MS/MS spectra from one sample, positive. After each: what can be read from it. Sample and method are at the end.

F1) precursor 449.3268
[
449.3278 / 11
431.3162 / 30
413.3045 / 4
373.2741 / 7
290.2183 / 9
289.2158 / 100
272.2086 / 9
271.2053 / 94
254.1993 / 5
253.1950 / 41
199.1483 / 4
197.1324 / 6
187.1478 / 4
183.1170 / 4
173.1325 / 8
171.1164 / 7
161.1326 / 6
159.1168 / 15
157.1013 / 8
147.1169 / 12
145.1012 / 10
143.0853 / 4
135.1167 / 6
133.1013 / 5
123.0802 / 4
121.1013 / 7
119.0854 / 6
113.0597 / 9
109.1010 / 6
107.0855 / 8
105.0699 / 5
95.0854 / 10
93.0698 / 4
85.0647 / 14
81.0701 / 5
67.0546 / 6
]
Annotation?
Ion C27H45O5+, likely [M+H]+ of C27H44O5; structure open. Likely class: Steroids and steroid derivatives. RT = 5.2 min.
Peaks: 67.0546 = C5H7+; 81.0701 = C6H9+; 85.0647 = C5H9O+; 95.0854 = C7H11+; 105.0699 = C8H9+; 107.0855 = C8H11+; 109.1010 = C8H13+; 113.0597 = C6H9O2+; 119.0854 = C9H11+; 121.1013 = C9H13+; 133.1013 = C10H13+; 135.1167 = C10H15+; 145.1012 = C11H13+; 147.1169 = C11H15+; 157.1013 = C12H13+; 159.1168 = C12H15+; 161.1326 = C12H17+; 171.1164 = C13H15+; 173.1325 = C13H17+; 183.1170 = C14H15+; 187.1478 = C14H19+; 197.1324 = C15H17+; 199.1483 = C15H19+; 271.2053 = C19H27O+; 289.2158 = C19H29O2+; 373.2741 = C24H37O3+ loss of C3H8O2; 413.3045 = C27H41O3+ loss of 2 H2O; 431.3162 = C27H43O4+ loss of H2O; 449.3278 = C27H45O5+ precursor

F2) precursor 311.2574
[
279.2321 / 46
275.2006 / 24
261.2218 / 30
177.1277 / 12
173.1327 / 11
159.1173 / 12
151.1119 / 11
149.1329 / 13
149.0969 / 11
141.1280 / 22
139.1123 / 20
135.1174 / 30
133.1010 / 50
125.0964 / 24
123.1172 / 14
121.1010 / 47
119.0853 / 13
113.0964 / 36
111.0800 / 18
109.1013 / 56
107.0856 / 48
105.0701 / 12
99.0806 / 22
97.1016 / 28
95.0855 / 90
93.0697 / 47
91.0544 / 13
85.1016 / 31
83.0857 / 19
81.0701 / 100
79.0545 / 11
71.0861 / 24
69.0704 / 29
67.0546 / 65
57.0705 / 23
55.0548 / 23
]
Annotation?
The ion is C19H35O3+. RT = 5.3 min.
Peaks: 55.0548 = C4H7+; 57.0705 = C4H9+; 67.0546 = C5H7+; 69.0704 = C5H9+; 71.0861 = C5H11+; 79.0545 = C6H7+; 81.0701 = C6H9+; 83.0857 = C6H11+; 85.1016 = C6H13+; 91.0544 = C7H7+; 93.0697 = C7H9+; 95.0855 = C7H11+; 97.1016 = C7H13+; 99.0806 = C6H11O+; 105.0701 = C8H9+; 107.0856 = C8H11+; 109.1013 = C8H13+; 111.0800 = C7H11O+; 113.0964 = C7H13O+; 119.0853 = C9H11+; 121.1010 = C9H13+; 123.1172 = C9H15+; 125.0964 = C8H13O+; 133.1010 = C10H13+; 135.1174 = C10H15+; 139.1123 = C9H15O+; 141.1280 = C9H17O+; 149.0969 = C10H13O+; 149.1329 = C11H17+; 151.1119 = C10H15O+; 159.1173 = C12H15+; 261.2218 = C18H29O+ loss of CH6O2; 279.2321 = C18H31O2+ loss of CH4O

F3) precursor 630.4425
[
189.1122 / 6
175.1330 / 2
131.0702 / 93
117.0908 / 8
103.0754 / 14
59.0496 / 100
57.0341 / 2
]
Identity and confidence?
Ion C30H64NO12+, likely [M+NH4]+ of C30H60O12; structure open. RT = 5.3 min.
Chance of each structure for C30H60O12 [M+NH4]+: 11% CC(O)COC(C)COC(C)COC(C)COC(C)COC(C)COC(C)COC(C)COC(C)COC(C)C(=O)O (in silico); 4% CC(O)COC(C)COC(C)COC(C)COC(C)COC(C)COC(C)COC(C)COC(C)COCCC(=O)O; 85% something else
Peaks: 59.0496 = C3H7O+; 103.0754 = C5H11O2+; 117.0908 = C6H13O2+; 131.0702 = C6H11O3+; 189.1122 = C9H17O4+

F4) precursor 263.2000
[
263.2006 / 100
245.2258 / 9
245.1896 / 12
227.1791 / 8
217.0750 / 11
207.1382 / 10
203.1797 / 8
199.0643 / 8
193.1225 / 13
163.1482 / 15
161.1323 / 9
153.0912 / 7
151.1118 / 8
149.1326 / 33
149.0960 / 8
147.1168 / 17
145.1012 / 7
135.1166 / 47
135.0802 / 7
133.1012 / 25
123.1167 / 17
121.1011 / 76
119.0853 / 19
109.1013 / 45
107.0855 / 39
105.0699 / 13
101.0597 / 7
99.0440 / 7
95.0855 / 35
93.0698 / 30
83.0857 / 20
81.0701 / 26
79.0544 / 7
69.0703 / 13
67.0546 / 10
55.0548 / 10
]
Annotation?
The ion is C17H27O2+. RT = 5.2 min.
Peaks: 55.0548 = C4H7+; 67.0546 = C5H7+; 69.0703 = C5H9+; 79.0544 = C6H7+; 81.0701 = C6H9+; 83.0857 = C6H11+; 93.0698 = C7H9+; 95.0855 = C7H11+; 99.0440 = C5H7O2+; 101.0597 = C5H9O2+; 105.0699 = C8H9+; 107.0855 = C8H11+; 109.1013 = C8H13+; 119.0853 = C9H11+; 121.1011 = C9H13+; 123.1167 = C9H15+; 133.1012 = C10H13+; 135.0802 = C9H11O+; 135.1166 = C10H15+; 145.1012 = C11H13+; 147.1168 = C11H15+; 149.0960 = C10H13O+; 149.1326 = C11H17+; 151.1118 = C10H15O+; 153.0912 = C9H13O2+; 161.1323 = C12H17+; 163.1482 = C12H19+; 193.1225 = C12H17O2+ loss of C5H10; 203.1797 = C15H23+ loss of C2H4O2; 207.1382 = C13H19O2+ loss of C4H8; 227.1791 = C17H23+ loss of 2 H2O; 245.1896 = C17H25O+ loss of H2O; 263.2006 = C17H27O2+ precursor

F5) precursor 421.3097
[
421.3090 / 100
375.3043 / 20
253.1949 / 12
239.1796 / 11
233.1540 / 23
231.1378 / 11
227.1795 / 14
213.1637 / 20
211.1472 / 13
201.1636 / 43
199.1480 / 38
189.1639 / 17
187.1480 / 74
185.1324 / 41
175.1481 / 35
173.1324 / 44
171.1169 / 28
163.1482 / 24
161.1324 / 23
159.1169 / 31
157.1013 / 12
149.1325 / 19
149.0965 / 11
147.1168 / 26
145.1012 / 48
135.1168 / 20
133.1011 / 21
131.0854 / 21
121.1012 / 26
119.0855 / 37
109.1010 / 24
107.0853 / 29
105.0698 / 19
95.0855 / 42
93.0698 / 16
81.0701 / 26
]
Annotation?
The ion is C29H41O2+. RT = 5.4 min.
Peaks: 81.0701 = C6H9+; 93.0698 = C7H9+; 95.0855 = C7H11+; 105.0698 = C8H9+; 107.0853 = C8H11+; 109.1010 = C8H13+; 119.0855 = C9H11+; 121.1012 = C9H13+; 131.0854 = C10H11+; 133.1011 = C10H13+; 135.1168 = C10H15+; 145.1012 = C11H13+; 147.1168 = C11H15+; 149.0965 = C10H13O+; 149.1325 = C11H17+; 157.1013 = C12H13+; 159.1169 = C12H15+; 161.1324 = C12H17+; 163.1482 = C12H19+; 171.1169 = C13H15+; 173.1324 = C13H17+; 175.1481 = C13H19+; 185.1324 = C14H17+; 187.1480 = C14H19+; 189.1639 = C14H21+; 199.1480 = C15H19+; 201.1636 = C15H21+; 211.1472 = C16H19+; 213.1637 = C16H21+; 227.1795 = C17H23+; 231.1378 = C15H19O2+; 233.1540 = C15H21O2+; 239.1796 = C18H23+; 253.1949 = C19H25+; 375.3043 = C28H39+ loss of CH2O2; 421.3090 = C29H41O2+ precursor

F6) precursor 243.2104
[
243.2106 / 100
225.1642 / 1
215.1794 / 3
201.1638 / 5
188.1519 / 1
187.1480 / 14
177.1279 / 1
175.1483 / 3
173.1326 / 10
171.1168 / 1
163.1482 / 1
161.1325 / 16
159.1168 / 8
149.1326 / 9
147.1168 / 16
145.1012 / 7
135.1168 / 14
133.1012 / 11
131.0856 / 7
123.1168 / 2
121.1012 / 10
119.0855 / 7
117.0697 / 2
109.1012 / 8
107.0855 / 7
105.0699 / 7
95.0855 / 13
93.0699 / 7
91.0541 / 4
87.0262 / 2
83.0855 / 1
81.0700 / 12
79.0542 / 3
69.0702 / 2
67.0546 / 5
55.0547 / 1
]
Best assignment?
The ion is C18H27+. RT = 5.3 min.
Peaks: 55.0547 = C4H7+; 67.0546 = C5H7+; 69.0702 = C5H9+; 79.0542 = C6H7+; 81.0700 = C6H9+; 83.0855 = C6H11+; 91.0541 = C7H7+; 93.0699 = C7H9+; 95.0855 = C7H11+; 105.0699 = C8H9+; 107.0855 = C8H11+; 109.1012 = C8H13+; 117.0697 = C9H9+; 119.0855 = C9H11+; 121.1012 = C9H13+; 123.1168 = C9H15+; 131.0856 = C10H11+; 133.1012 = C10H13+; 135.1168 = C10H15+; 145.1012 = C11H13+ loss of C7H14; 147.1168 = C11H15+ loss of C7H12; 149.1326 = C11H17+ loss of C7H10; 159.1168 = C12H15+ loss of C6H12; 161.1325 = C12H17+ loss of C6H10; 163.1482 = C12H19+ loss of C6H8; 173.1326 = C13H17+ loss of C5H10; 175.1483 = C13H19+ loss of C5H8; 187.1480 = C14H19+ loss of C4H8; 201.1638 = C15H21+ loss of C3H6; 215.1794 = C16H23+ loss of C2H4; 243.2106 = C18H27+ precursor

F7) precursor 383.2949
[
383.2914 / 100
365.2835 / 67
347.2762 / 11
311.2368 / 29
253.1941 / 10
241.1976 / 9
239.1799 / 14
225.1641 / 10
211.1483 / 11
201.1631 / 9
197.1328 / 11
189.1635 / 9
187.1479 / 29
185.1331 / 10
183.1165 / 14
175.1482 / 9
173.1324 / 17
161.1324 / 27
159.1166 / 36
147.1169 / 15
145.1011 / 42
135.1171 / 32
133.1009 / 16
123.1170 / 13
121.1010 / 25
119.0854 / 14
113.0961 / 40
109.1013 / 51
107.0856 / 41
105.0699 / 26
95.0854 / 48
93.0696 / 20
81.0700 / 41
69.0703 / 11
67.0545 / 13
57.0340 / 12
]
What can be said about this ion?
No annotation. RT = 5.3 min

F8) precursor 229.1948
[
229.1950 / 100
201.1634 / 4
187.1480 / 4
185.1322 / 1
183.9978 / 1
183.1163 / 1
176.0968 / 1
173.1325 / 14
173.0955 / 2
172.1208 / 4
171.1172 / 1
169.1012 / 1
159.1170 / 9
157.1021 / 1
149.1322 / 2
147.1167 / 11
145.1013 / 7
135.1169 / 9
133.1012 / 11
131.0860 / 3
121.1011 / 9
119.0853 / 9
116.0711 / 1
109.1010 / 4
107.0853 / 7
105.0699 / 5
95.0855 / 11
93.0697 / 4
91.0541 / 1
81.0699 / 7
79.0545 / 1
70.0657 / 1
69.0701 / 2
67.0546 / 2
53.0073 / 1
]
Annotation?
The ion is C17H25+. RT = 5.3 min.
Peaks: 67.0546 = C5H7+; 69.0701 = C5H9+; 79.0545 = C6H7+; 81.0699 = C6H9+; 91.0541 = C7H7+; 93.0697 = C7H9+; 95.0855 = C7H11+; 105.0699 = C8H9+; 107.0853 = C8H11+; 109.1010 = C8H13+; 119.0853 = C9H11+; 121.1011 = C9H13+; 131.0860 = C10H11+ loss of C7H14; 133.1012 = C10H13+ loss of C7H12; 135.1169 = C10H15+ loss of C7H10; 145.1013 = C11H13+ loss of C6H12; 147.1167 = C11H15+ loss of C6H10; 149.1322 = C11H17+ loss of C6H8; 157.1021 = C12H13+ loss of C5H12; 159.1170 = C12H15+ loss of C5H10; 171.1172 = C13H15+ loss of C4H10; 173.1325 = C13H17+ loss of C4H8; 185.1322 = C14H17+ loss of C3H8; 187.1480 = C14H19+ loss of C3H6; 201.1634 = C15H21+ loss of C2H4; 229.1950 = C17H25+ precursor

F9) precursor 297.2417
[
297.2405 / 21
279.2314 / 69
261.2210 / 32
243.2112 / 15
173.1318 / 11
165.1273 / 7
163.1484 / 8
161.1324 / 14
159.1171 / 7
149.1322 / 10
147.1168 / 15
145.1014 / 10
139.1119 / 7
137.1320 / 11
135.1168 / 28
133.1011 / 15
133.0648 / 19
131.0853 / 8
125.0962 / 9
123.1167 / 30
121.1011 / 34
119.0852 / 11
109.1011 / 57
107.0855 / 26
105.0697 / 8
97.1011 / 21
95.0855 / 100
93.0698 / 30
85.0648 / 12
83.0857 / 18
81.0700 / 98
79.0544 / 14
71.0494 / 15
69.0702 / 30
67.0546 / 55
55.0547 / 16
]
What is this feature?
The ion is C18H33O3+. RT = 5.3 min.
Peaks: 55.0547 = C4H7+; 67.0546 = C5H7+; 69.0702 = C5H9+; 71.0494 = C4H7O+; 79.0544 = C6H7+; 81.0700 = C6H9+; 83.0857 = C6H11+; 85.0648 = C5H9O+; 93.0698 = C7H9+; 95.0855 = C7H11+; 97.1011 = C7H13+; 105.0697 = C8H9+; 107.0855 = C8H11+; 109.1011 = C8H13+; 119.0852 = C9H11+; 121.1011 = C9H13+; 123.1167 = C9H15+; 125.0962 = C8H13O+; 131.0853 = C10H11+; 133.0648 = C9H9O+; 133.1011 = C10H13+; 135.1168 = C10H15+; 137.1320 = C10H17+; 139.1119 = C9H15O+; 145.1014 = C11H13+; 147.1168 = C11H15+; 149.1322 = C11H17+; 159.1171 = C12H15+; 161.1324 = C12H17+; 163.1484 = C12H19+; 165.1273 = C11H17O+; 243.2112 = C18H27+ loss of 3 H2O; 261.2210 = C18H29O+ loss of 2 H2O; 279.2314 = C18H31O2+ loss of H2O; 297.2405 = C18H33O3+ precursor

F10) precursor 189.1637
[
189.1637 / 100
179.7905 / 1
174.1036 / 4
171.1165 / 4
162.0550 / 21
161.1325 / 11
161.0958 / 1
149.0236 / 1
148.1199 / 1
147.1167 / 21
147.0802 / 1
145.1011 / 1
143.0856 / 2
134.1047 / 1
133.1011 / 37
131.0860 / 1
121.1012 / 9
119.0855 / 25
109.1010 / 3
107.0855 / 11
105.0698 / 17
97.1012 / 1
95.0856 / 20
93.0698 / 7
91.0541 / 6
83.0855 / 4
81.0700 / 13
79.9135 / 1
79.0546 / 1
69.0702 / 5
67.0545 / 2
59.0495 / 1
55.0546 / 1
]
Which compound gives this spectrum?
The ion is C14H21+. RT = 5.3 min.
Peaks: 67.0545 = C5H7+; 69.0702 = C5H9+; 81.0700 = C6H9+; 83.0855 = C6H11+; 91.0541 = C7H7+ loss of C7H14; 93.0698 = C7H9+ loss of C7H12; 95.0856 = C7H11+ loss of C7H10; 105.0698 = C8H9+ loss of C6H12; 107.0855 = C8H11+ loss of C6H10; 109.1010 = C8H13+ loss of C6H8; 119.0855 = C9H11+ loss of C5H10; 121.1012 = C9H13+ loss of C5H8; 133.1011 = C10H13+ loss of C4H8; 145.1011 = C11H13+ loss of C3H8; 147.1167 = C11H15+ loss of C3H6; 161.1325 = C12H17+ loss of C2H4; 189.1637 = C14H21+ precursor

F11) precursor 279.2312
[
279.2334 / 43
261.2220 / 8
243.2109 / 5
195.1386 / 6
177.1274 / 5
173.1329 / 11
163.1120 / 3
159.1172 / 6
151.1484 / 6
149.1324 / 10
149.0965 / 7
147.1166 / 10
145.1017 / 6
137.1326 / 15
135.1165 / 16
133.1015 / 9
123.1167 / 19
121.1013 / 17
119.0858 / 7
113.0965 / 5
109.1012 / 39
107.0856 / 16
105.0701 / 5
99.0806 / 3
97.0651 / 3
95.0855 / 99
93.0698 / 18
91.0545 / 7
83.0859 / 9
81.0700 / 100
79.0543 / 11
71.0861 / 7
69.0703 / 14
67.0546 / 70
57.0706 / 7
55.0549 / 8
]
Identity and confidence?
The ion is C18H31O2+. RT = 5.2 min.
Peaks: 55.0549 = C4H7+; 57.0706 = C4H9+; 67.0546 = C5H7+; 69.0703 = C5H9+; 71.0861 = C5H11+; 79.0543 = C6H7+; 81.0700 = C6H9+; 83.0859 = C6H11+; 91.0545 = C7H7+; 93.0698 = C7H9+; 95.0855 = C7H11+; 105.0701 = C8H9+; 107.0856 = C8H11+; 109.1012 = C8H13+; 113.0965 = C7H13O+; 119.0858 = C9H11+; 121.1013 = C9H13+; 123.1167 = C9H15+; 133.1015 = C10H13+; 135.1165 = C10H15+; 137.1326 = C10H17+; 145.1017 = C11H13+; 147.1166 = C11H15+; 149.0965 = C10H13O+; 149.1324 = C11H17+; 151.1484 = C11H19+; 177.1274 = C12H17O+; 195.1386 = C12H19O2+ loss of C6H12; 243.2109 = C18H27+ loss of 2 H2O; 261.2220 = C18H29O+ loss of H2O; 279.2334 = C18H31O2+ precursor

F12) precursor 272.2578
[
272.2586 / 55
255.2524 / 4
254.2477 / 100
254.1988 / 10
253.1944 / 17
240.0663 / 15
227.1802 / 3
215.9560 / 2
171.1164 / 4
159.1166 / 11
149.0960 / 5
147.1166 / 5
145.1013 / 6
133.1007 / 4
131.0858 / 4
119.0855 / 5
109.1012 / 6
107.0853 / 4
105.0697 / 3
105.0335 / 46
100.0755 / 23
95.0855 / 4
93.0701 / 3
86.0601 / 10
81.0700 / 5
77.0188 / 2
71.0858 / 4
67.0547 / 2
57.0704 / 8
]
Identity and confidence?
Ion C16H34NO2+, likely [M+H]+ of C16H33NO2; structure open. RT = 5.2 min.
Peaks: 57.0704 = C4H9+; 71.0858 = C5H11+; 81.0700 = C6H9+; 86.0601 = C4H8NO+; 100.0755 = C5H10NO+; 107.0853 = C8H11+; 109.1012 = C8H13+; 119.0855 = C9H11+; 147.1166 = C11H15+; 254.2477 = C16H32NO+ loss of H2O; 272.2586 = C16H34NO2+ precursor

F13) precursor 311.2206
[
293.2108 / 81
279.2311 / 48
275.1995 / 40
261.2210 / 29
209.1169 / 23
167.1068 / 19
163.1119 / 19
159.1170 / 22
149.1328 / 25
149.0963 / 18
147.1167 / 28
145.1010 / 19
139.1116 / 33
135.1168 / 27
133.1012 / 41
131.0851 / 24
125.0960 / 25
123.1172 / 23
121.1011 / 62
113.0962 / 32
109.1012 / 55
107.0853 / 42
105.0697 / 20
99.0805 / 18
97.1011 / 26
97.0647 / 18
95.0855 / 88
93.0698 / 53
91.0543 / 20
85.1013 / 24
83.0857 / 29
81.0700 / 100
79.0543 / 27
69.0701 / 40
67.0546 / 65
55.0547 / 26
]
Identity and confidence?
The ion is C18H31O4+. RT = 5.2 min.
Peaks: 55.0547 = C4H7+; 67.0546 = C5H7+; 69.0701 = C5H9+; 79.0543 = C6H7+; 81.0700 = C6H9+; 83.0857 = C6H11+; 85.1013 = C6H13+; 91.0543 = C7H7+; 93.0698 = C7H9+; 95.0855 = C7H11+; 97.0647 = C6H9O+; 97.1011 = C7H13+; 99.0805 = C6H11O+; 105.0697 = C8H9+; 107.0853 = C8H11+; 109.1012 = C8H13+; 113.0962 = C7H13O+; 121.1011 = C9H13+; 123.1172 = C9H15+; 125.0960 = C8H13O+; 131.0851 = C10H11+; 133.1012 = C10H13+; 135.1168 = C10H15+; 139.1116 = C9H15O+; 145.1010 = C11H13+; 147.1167 = C11H15+; 149.0963 = C10H13O+; 149.1328 = C11H17+; 159.1170 = C12H15+; 163.1119 = C11H15O+; 167.1068 = C10H15O2+; 209.1169 = C12H17O3+; 275.1995 = C18H27O2+ loss of 2 H2O; 293.2108 = C18H29O3+ loss of H2O

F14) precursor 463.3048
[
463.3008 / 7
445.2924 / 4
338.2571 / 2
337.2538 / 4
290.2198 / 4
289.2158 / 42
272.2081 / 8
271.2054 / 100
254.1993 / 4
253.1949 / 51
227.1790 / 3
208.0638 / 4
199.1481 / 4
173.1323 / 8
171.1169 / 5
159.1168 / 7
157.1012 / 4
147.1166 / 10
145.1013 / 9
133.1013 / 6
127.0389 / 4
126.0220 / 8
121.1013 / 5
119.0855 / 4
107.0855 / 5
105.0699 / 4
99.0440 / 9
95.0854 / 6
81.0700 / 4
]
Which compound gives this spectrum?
Ion C27H43O6+, likely [M+H]+ of C27H42O6; structure open. Likely class: Steroids and steroid derivatives. RT = 5.2 min.
Peaks: 95.0854 = C7H11+; 99.0440 = C5H7O2+; 105.0699 = C8H9+; 107.0855 = C8H11+; 121.1013 = C9H13+; 133.1013 = C10H13+; 145.1013 = C11H13+; 147.1166 = C11H15+; 159.1168 = C12H15+; 171.1169 = C13H15+; 173.1323 = C13H17+; 253.1949 = C19H25+; 271.2054 = C19H27O+; 289.2158 = C19H29O2+; 463.3008 = C27H43O6+ precursor

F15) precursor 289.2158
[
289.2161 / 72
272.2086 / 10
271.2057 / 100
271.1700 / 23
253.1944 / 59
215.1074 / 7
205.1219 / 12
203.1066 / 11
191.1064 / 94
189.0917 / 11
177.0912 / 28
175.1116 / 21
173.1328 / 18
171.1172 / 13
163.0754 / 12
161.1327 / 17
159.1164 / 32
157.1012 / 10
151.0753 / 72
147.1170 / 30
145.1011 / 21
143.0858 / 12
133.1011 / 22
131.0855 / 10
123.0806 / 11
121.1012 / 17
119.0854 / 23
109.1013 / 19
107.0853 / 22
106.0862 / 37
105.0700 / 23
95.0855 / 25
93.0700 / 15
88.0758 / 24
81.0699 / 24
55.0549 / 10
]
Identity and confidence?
The ion is C19H29O2+. Possibly an in-source product of F14. RT = 5.2 min.
Peaks: 55.0549 = C4H7+; 81.0699 = C6H9+; 93.0700 = C7H9+; 95.0855 = C7H11+; 105.0700 = C8H9+; 107.0853 = C8H11+; 109.1013 = C8H13+; 119.0854 = C9H11+; 121.1012 = C9H13+; 123.0806 = C8H11O+; 131.0855 = C10H11+; 133.1011 = C10H13+; 143.0858 = C11H11+; 145.1011 = C11H13+; 147.1170 = C11H15+; 151.0753 = C9H11O2+; 157.1012 = C12H13+; 159.1164 = C12H15+; 161.1327 = C12H17+; 163.0754 = C10H11O2+; 171.1172 = C13H15+; 173.1328 = C13H17+; 175.1116 = C12H15O+; 177.0912 = C11H13O2+; 189.0917 = C12H13O2+; 191.1064 = C12H15O2+ loss of C7H14; 203.1066 = C13H15O2+ loss of C6H14; 205.1219 = C13H17O2+ loss of C6H12; 253.1944 = C19H25+ loss of 2 H2O; 271.2057 = C19H27O+ loss of H2O; 289.2161 = C19H29O2+ precursor

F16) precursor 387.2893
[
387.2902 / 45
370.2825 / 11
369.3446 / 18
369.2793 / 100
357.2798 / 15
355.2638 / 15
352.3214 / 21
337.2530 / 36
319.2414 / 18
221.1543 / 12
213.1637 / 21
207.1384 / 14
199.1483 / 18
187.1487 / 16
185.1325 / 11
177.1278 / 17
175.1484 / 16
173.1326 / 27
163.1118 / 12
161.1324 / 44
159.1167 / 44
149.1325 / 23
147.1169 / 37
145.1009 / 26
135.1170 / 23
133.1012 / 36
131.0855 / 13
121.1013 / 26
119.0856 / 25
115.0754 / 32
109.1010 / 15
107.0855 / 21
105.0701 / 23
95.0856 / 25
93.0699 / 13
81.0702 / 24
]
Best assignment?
The ion is C25H39O3+. Likely class: Steroids and steroid derivatives. RT = 5.3 min.
Peaks: 81.0702 = C6H9+; 93.0699 = C7H9+; 95.0856 = C7H11+; 105.0701 = C8H9+; 107.0855 = C8H11+; 109.1010 = C8H13+; 115.0754 = C6H11O2+; 119.0856 = C9H11+; 121.1013 = C9H13+; 131.0855 = C10H11+; 133.1012 = C10H13+; 135.1170 = C10H15+; 145.1009 = C11H13+; 147.1169 = C11H15+; 149.1325 = C11H17+; 159.1167 = C12H15+; 161.1324 = C12H17+; 163.1118 = C11H15O+; 173.1326 = C13H17+; 175.1484 = C13H19+; 177.1278 = C12H17O+; 185.1325 = C14H17+; 187.1487 = C14H19+; 199.1483 = C15H19+; 207.1384 = C13H19O2+; 213.1637 = C16H21+; 221.1543 = C14H21O2+; 319.2414 = C24H31+ loss of CH8O3; 337.2530 = C24H33O+ loss of CH6O2; 355.2638 = C24H35O2+ loss of CH4O; 357.2798 = C24H37O2+ loss of CH2O; 369.2793 = C25H37O2+ loss of H2O; 387.2902 = C25H39O3+ precursor

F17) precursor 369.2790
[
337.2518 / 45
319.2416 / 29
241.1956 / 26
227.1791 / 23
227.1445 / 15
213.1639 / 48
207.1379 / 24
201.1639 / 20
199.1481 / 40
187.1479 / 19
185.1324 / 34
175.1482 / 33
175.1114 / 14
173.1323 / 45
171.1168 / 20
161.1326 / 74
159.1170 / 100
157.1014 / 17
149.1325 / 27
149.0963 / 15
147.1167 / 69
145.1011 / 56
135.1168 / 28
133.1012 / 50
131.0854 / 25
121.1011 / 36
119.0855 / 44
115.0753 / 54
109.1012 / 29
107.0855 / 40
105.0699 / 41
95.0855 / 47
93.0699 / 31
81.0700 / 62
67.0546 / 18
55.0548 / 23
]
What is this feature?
Unknown. RT = 5.3 min

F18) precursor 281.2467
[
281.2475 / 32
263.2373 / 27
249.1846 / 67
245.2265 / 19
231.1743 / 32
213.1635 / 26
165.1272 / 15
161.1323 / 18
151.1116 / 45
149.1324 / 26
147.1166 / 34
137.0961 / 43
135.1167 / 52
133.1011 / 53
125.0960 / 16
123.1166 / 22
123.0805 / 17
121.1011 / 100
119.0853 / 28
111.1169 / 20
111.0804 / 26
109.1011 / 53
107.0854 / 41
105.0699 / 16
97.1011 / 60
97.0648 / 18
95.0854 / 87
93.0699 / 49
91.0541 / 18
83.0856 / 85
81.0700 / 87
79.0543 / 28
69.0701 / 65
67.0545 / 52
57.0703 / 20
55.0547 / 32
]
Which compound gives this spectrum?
The ion is C18H33O2+. Likely class: Fatty Acyls. RT = 5.2 min.
Peaks: 55.0547 = C4H7+; 57.0703 = C4H9+; 67.0545 = C5H7+; 69.0701 = C5H9+; 79.0543 = C6H7+; 81.0700 = C6H9+; 83.0856 = C6H11+; 91.0541 = C7H7+; 93.0699 = C7H9+; 95.0854 = C7H11+; 97.0648 = C6H9O+; 97.1011 = C7H13+; 105.0699 = C8H9+; 107.0854 = C8H11+; 109.1011 = C8H13+; 111.0804 = C7H11O+; 111.1169 = C8H15+; 119.0853 = C9H11+; 121.1011 = C9H13+; 123.0805 = C8H11O+; 123.1166 = C9H15+; 125.0960 = C8H13O+; 133.1011 = C10H13+; 135.1167 = C10H15+; 137.0961 = C9H13O+; 147.1166 = C11H15+; 149.1324 = C11H17+; 151.1116 = C10H15O+; 165.1272 = C11H17O+; 245.2265 = C18H29+ loss of 2 H2O; 263.2373 = C18H31O+ loss of H2O; 281.2475 = C18H33O2+ precursor

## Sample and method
Source: Mus musculus
MS platform: Q Exactive
Preparation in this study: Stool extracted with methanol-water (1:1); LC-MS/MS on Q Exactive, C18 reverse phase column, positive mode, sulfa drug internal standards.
Sleep: sleep deprivation
Treatment: MV
Method: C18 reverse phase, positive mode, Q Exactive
Latitude and longitude as deposited: 42.06 N, 87.67 W
Extract: methanol-water (1:1)
Strain: C57BL/6N
Time: surgery
Material: stool
Study: ONR Primary - Stool
Keywords: sleep, GNPS, ONR, Stool, Metabolomics
